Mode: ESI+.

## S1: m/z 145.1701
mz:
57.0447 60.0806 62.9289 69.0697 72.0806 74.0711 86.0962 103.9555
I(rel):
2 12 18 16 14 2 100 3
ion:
- [C3H10N+ (loss of C5H11N)] - [C5H9+ (loss of C3H12N2)] [C4H10N+ (loss of C4H11N)] - [C5H12N+ (loss of C3H9N)] -
Call: The ion is C8H21N2+. Class: Organonitrogen compounds. Estimated probability 1.00. Observed at 0.7 min.
Candidates for C8H21N2 [M]+, with the chance of each: C[N+](C)(C)CCCCCN, p=39%; none of these, p=61%

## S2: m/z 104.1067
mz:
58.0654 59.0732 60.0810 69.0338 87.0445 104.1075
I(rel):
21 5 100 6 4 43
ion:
[C3H8N+ dimethyliminium] - [C3H10N+ protonated trimethylamine] - - [C5H14NO+ (precursor)]
Call: Choline, C[N+](C)(C)CCO; C5H14NO, [M]+. No standard was run. Class: Organonitrogen compounds. Estimated probability 0.93. Observed at 0.8 min.
Candidates for C5H14NO [M]+, with the chance of each: Choline, C[N+](C)(C)CCO, p=93%; none of these, p=7%

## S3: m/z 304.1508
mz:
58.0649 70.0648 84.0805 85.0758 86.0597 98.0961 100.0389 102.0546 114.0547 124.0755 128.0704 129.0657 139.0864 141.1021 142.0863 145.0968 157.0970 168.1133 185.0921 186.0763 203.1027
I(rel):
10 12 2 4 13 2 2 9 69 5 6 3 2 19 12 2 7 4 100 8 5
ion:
- [C4H8N+] [C5H10N+] [C4H9N2+] [C4H8NO+] - - [C4H8NO2+] [C5H8NO2+] - [C6H10NO2+] [C5H9N2O2+] [C7H11N2O+] [C7H13N2O+] [C7H12NO2+] [C6H13N2O2+] [C7H13N2O2+] [C8H14N3O+] [C8H13N2O3+] [C8H12NO4+] [C8H15N2O4+]
Call: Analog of Deoxymugineic acid (DMA) (O=C(O)C(O)CCNC(CCN1CCC1C(=O)O)C(=O)O); mass difference -0.9840, +HN -O. 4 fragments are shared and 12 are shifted. That gives C12H21N3O6 ([M+H]+). Most simply O replaced by NH (such as acid to amide), position undetermined. Treat the relationship as a lead only. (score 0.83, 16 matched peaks). Observed at 0.8 min.

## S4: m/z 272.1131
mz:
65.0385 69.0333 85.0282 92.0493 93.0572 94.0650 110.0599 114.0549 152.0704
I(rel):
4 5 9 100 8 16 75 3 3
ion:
[C5H5+] [C4H5O+] [C4H5O2+] [C6H6N+] - [C6H8N+] [C6H8NO+] - -
Call: The ion is C12H18NO6+. Estimated probability 1.00. Observed at 0.8 min.

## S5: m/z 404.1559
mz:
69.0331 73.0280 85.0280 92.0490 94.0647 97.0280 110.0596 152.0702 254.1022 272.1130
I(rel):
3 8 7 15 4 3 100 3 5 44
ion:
- [C3H5O2+] [C4H5O2+] [C6H6N+] [C6H8N+] - [C6H8NO+] - [C12H16NO5+] [C12H18NO6+]
Call: Likely formula C17H25NO10 ([M+H]+, ion C17H26NO10+). Estimated probability 0.94. Observed at 0.8 min.
Candidates for C17H25NO10 [M+H]+, with the chance of each: OCC1(O)COC(OCC2OC(OCc3cccnc3)C(O)C(O)C2O)C1O (in silico), p=17%; none of these, p=83%

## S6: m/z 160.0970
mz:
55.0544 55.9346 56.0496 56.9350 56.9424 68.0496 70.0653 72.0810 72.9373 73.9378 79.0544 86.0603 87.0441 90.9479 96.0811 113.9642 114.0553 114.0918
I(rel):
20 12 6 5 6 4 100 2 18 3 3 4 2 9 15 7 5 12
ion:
[C4H7+] - [C3H6N+] - - - [C4H8N+ (loss of C3H6O3)] - - - - - - - [C6H10N+ (loss of CH2O2 + H2O)] - [C5H8NO2+ (loss of C2H6O)] [C6H12NO+ (loss of CH2O2)]
Call: Likely formula C7H13NO3 ([M+H]+, ion C7H14NO3+). Estimated probability 0.74. Observed at 0.9 min.

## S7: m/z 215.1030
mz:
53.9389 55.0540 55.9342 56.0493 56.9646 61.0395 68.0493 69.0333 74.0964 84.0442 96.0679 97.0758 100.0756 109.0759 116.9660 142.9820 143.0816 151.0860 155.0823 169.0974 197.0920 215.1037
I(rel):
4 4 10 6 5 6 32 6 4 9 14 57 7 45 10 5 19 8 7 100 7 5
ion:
- [C4H7+] - [C3H6N+] - - [C4H6N+] [C4H5O+] [C4H12N+] [C4H6NO+] - [C5H9N2+] [C5H10NO+] [C6H9N2+] - - [C6H11N2O2+ (loss of C3H4O2)] [C8H11N2O+ (loss of CH2O2 + H2O)] - [C8H13N2O2+ (loss of CH2O2)] [C9H13N2O3+ (loss of H2O)] [C9H15N2O4+ (precursor)]
Call: Likely formula C9H14N2O4 ([M+H]+, ion C9H15N2O4+). Class: Carboxylic acids and derivatives. Estimated probability 0.92. Observed at 0.9 min.

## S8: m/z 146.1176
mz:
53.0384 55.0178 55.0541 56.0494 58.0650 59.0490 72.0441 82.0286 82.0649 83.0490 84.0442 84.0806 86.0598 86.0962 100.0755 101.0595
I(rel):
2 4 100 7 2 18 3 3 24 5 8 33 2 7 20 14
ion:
- - [C4H7+ (loss of C3H9NO2)] [C3H6N+ (loss of C4H10O2)] - [C3H7O+ (loss of C4H9NO)] - - [C5H8N+ (loss of C2H8O2)] [C5H7O+ (loss of C2H9NO)] [C4H6NO+ (loss of C3H10O)] [C5H10N+ (loss of C2H6O2)] - [C5H12N+ (loss of C2H4O2)] [C5H10NO+ (loss of C2H6O)] [C5H9O2+ (loss of C2H7N)]
Call: The ion is C7H16NO2+. Estimated probability 1.00. Observed at 0.9 min.

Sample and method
Organism: Piper
MS platform: Orbitrap ID-X
Preparation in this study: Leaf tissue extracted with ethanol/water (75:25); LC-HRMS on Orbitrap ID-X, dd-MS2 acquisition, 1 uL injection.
Sample: method: LC-HRMS Orbitrap ID-X, dd-MS2, 1 uL injection; extract: ethanol/water 75:25; material: leaf
Data set: Piper Plants LC-HRMS Screening
Tags: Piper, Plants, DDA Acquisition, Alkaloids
